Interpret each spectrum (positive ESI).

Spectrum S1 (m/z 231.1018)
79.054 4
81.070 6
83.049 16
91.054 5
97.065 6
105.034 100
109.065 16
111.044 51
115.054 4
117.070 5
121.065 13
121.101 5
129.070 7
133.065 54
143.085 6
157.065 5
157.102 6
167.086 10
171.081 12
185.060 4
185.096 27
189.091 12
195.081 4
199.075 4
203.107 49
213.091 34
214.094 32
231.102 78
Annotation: Ion formula C14H15O3+; adduct and structure open. RT = 3.0 min.
Peak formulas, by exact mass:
  79.054 C6H7+
  81.070 C6H9+
  83.049 C5H7O+
  91.054 C7H7+
  97.065 C6H9O+
  105.034 C7H5O+
  109.065 C7H9O+
  111.044 C6H7O2+
  115.054 C9H7+
  117.070 C9H9+
  121.065 C8H9O+
  129.070 C10H9+
  133.065 C9H9O+
  143.085 C11H11+
  157.065 C11H9O+
  157.102 C12H13+
  167.086 C13H11+
  171.081 C12H11O+
  185.096 C13H13O+
  189.091 C12H13O2+
  195.081 C14H11O+
  199.075 C13H11O2+
  203.107 C13H15O2+
  213.091 C14H13O2+
  231.102 C14H15O3+ (precursor)

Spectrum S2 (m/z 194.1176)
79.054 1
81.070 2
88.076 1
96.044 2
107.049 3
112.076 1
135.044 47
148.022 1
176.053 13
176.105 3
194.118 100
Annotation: Ion formula C11H16NO2+; adduct and structure open. RT = 3.0 min.
Peak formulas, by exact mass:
  96.044 C5H6NO+
  107.049 C7H7O+
  135.044 C8H7O2+
  194.118 C11H16NO2+ (precursor)

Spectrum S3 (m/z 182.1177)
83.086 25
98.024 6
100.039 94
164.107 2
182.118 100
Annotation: Ion formula C10H16NO2+; adduct and structure open. RT = 3.0 min.
Peak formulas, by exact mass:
  83.086 C6H11+
  98.024 C4H4NO2+
  100.039 C4H6NO2+
  182.118 C10H16NO2+ (precursor)

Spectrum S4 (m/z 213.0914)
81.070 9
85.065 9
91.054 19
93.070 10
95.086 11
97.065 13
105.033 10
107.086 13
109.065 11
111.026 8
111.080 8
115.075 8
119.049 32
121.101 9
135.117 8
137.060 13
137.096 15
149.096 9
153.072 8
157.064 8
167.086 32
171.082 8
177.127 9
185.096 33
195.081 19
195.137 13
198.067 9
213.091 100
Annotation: Ion formula C14H13O2+; adduct and structure open. RT = 3.1 min.
Peak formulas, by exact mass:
  81.070 C6H9+
  91.054 C7H7+
  93.070 C7H9+
  97.065 C6H9O+
  105.033 C7H5O+
  109.065 C7H9O+
  119.049 C8H7O+
  137.060 C8H9O2+
  157.064 C11H9O+
  167.086 C13H11+
  185.096 C13H13O+
  195.081 C14H11O+
  198.067 C13H10O2+•
  213.091 C14H13O2+ (precursor)

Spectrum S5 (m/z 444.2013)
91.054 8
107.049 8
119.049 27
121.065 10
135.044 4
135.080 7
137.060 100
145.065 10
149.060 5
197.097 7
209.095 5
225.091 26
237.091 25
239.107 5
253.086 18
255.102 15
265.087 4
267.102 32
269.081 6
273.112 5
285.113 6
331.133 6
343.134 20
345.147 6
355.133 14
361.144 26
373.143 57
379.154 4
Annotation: Ion C24H30NO7+, likely [M+NH4]+ of C24H26O7; structure open. Class: Benzene and substituted derivatives. RT = 3.1 min.
Peak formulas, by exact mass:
  91.054 C7H7+
  107.049 C7H7O+
  119.049 C8H7O+
  121.065 C8H9O+
  135.044 C8H7O2+
  135.080 C9H11O+
  137.060 C8H9O2+
  145.065 C10H9O+
  149.060 C9H9O2+
  197.097 C14H13O+
  209.095 C15H13O+
  225.091 C15H13O2+
  237.091 C16H13O2+
  239.107 C16H15O2+
  253.086 C16H13O3+
  255.102 C16H15O3+
  267.102 C17H15O3+
  269.081 C16H13O4+
  273.112 C16H17O4+
  285.113 C17H17O4+
  331.133 C22H19O3+
  343.134 C23H19O3+
  345.147 C23H21O3+
  355.133 C24H19O3+
  361.144 C23H21O4+
  373.143 C24H21O4+
  379.154 C23H23O5+

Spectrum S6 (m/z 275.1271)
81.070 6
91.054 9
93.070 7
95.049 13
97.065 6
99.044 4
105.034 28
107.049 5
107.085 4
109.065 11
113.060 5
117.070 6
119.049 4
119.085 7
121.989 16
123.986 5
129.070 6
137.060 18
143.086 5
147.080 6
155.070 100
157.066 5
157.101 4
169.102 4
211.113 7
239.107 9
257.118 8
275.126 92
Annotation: Tentative composition C16H19O4+. RT = 3.1 min.
Peak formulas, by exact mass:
  81.070 C6H9+
  91.054 C7H7+
  93.070 C7H9+
  95.049 C6H7O+
  97.065 C6H9O+
  99.044 C5H7O2+
  105.034 C7H5O+
  107.049 C7H7O+
  107.085 C8H11+
  109.065 C7H9O+
  113.060 C6H9O2+
  117.070 C9H9+
  119.049 C8H7O+
  119.085 C9H11+
  129.070 C10H9+
  137.060 C8H9O2+
  143.086 C11H11+
  147.080 C10H11O+
  155.070 C8H11O3+
  157.066 C11H9O+
  157.101 C12H13+
  169.102 C13H13+
  211.113 C15H15O+
  239.107 C16H15O2+
  257.118 C16H17O3+
  275.126 C16H19O4+ (precursor)

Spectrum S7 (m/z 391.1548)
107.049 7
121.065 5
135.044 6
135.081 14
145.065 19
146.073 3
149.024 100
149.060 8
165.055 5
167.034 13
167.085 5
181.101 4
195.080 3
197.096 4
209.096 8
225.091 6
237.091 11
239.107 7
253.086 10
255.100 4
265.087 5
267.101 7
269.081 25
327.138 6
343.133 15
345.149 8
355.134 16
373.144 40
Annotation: Ion C24H23O5+, likely [M+H]+ of C24H22O5; structure open. RT = 3.1 min.
Peak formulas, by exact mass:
  107.049 C7H7O+
  121.065 C8H9O+
  135.044 C8H7O2+
  135.081 C9H11O+
  145.065 C10H9O+
  149.024 C8H5O3+
  149.060 C9H9O2+
  165.055 C9H9O3+
  167.034 C8H7O4+
  167.085 C13H11+
  209.096 C15H13O+
  225.091 C15H13O2+
  237.091 C16H13O2+
  239.107 C16H15O2+
  253.086 C16H13O3+
  265.087 C17H13O3+
  267.101 C17H15O3+
  269.081 C16H13O4+
  327.138 C23H19O2+
  343.133 C23H19O3+
  345.149 C23H21O3+
  355.134 C24H19O3+
  373.144 C24H21O4+

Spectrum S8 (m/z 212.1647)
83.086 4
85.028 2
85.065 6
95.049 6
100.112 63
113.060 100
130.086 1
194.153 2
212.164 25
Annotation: Ion formula C12H22NO2+; adduct and structure open. RT = 3.1 min.
Peak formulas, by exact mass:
  85.065 C5H9O+
  95.049 C6H7O+
  100.112 C6H14N+
  113.060 C6H9O2+
  212.164 C12H22NO2+ (precursor)

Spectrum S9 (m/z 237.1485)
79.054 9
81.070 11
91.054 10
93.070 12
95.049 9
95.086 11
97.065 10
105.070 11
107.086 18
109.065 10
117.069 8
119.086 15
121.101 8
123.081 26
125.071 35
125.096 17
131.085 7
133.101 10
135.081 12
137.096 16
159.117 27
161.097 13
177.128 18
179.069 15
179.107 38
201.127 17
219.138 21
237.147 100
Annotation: Ion formula C14H21O3+; adduct and structure open. RT = 3.1 min.
Possible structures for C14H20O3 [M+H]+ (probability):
  CC(=O)C=C(C)C12OOC(C=C1C)CC2(C)C (10%)
  not listed (90%)
Peak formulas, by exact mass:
  79.054 C6H7+
  81.070 C6H9+
  91.054 C7H7+
  93.070 C7H9+
  95.049 C6H7O+
  95.086 C7H11+
  97.065 C6H9O+
  105.070 C8H9+
  107.086 C8H11+
  109.065 C7H9O+
  117.069 C9H9+
  119.086 C9H11+
  121.101 C9H13+
  125.096 C8H13O+
  131.085 C10H11+
  133.101 C10H13+
  135.081 C9H11O+
  137.096 C9H13O+
  159.117 C12H15+
  161.097 C11H13O+
  177.128 C12H17O+
  179.107 C11H15O2+
  201.127 C14H17O+
  219.138 C14H19O2+
  237.147 C14H21O3+ (precursor)

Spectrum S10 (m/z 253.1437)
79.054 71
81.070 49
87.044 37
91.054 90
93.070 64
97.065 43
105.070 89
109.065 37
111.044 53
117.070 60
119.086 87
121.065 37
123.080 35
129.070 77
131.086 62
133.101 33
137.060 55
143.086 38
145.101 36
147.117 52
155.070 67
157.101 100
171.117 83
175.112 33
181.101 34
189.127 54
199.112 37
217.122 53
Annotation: Ion formula C14H21O4+; adduct and structure open. RT = 3.2 min.
Peak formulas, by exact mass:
  79.054 C6H7+
  81.070 C6H9+
  87.044 C4H7O2+
  91.054 C7H7+
  93.070 C7H9+
  97.065 C6H9O+
  105.070 C8H9+
  109.065 C7H9O+
  111.044 C6H7O2+
  117.070 C9H9+
  119.086 C9H11+
  121.065 C8H9O+
  129.070 C10H9+
  131.086 C10H11+
  133.101 C10H13+
  137.060 C8H9O2+
  143.086 C11H11+
  145.101 C11H13+
  147.117 C11H15+
  155.070 C8H11O3+
  157.101 C12H13+
  171.117 C13H15+
  175.112 C12H15O+
  181.101 C14H13+
  189.127 C13H17O+
  199.112 C14H15O+
  217.122 C14H17O2+

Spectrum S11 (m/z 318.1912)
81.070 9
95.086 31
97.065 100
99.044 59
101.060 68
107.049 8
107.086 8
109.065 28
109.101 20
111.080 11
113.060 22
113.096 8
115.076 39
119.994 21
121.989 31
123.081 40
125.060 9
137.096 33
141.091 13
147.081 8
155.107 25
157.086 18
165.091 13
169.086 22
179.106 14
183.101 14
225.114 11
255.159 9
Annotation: Ion formula C15H28NO6+; adduct and structure open. RT = 3.2 min.
Peak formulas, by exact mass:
  81.070 C6H9+
  95.086 C7H11+
  97.065 C6H9O+
  99.044 C5H7O2+
  101.060 C5H9O2+
  107.049 C7H7O+
  107.086 C8H11+
  109.065 C7H9O+
  109.101 C8H13+
  111.080 C7H11O+
  113.060 C6H9O2+
  113.096 C7H13O+
  115.076 C6H11O2+
  125.060 C7H9O2+
  137.096 C9H13O+
  141.091 C8H13O2+
  147.081 C10H11O+
  155.107 C9H15O2+
  157.086 C8H13O3+
  165.091 C10H13O2+
  169.086 C9H13O3+
  183.101 C10H15O3+
  255.159 C14H23O4+

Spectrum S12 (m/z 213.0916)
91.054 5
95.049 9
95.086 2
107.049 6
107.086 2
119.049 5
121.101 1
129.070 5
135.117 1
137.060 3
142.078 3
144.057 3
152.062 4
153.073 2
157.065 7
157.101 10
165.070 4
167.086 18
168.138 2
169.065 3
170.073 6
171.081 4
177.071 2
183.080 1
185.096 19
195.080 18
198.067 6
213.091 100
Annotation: Ion formula C14H13O2+; adduct and structure open. RT = 3.2 min.
Peak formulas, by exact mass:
  91.054 C7H7+
  95.049 C6H7O+
  107.049 C7H7O+
  119.049 C8H7O+
  129.070 C10H9+
  137.060 C8H9O2+
  142.078 C11H10+•
  144.057 C10H8O+•
  152.062 C12H8+•
  157.065 C11H9O+
  157.101 C12H13+
  165.070 C13H9+
  167.086 C13H11+
  169.065 C12H9O+
  170.073 C12H10O+•
  171.081 C12H11O+
  177.071 C14H9+
  183.080 C13H11O+
  185.096 C13H13O+
  195.080 C14H11O+
  198.067 C13H10O2+•
  213.091 C14H13O2+ (precursor)

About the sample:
Sample origin: Marinobacter
MS platform: Q Exactive
Preparation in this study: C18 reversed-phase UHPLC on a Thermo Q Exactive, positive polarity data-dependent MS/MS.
Treatment: iron 3 mM
Study: Bacterial inhibitory zone exp 20190118
Repository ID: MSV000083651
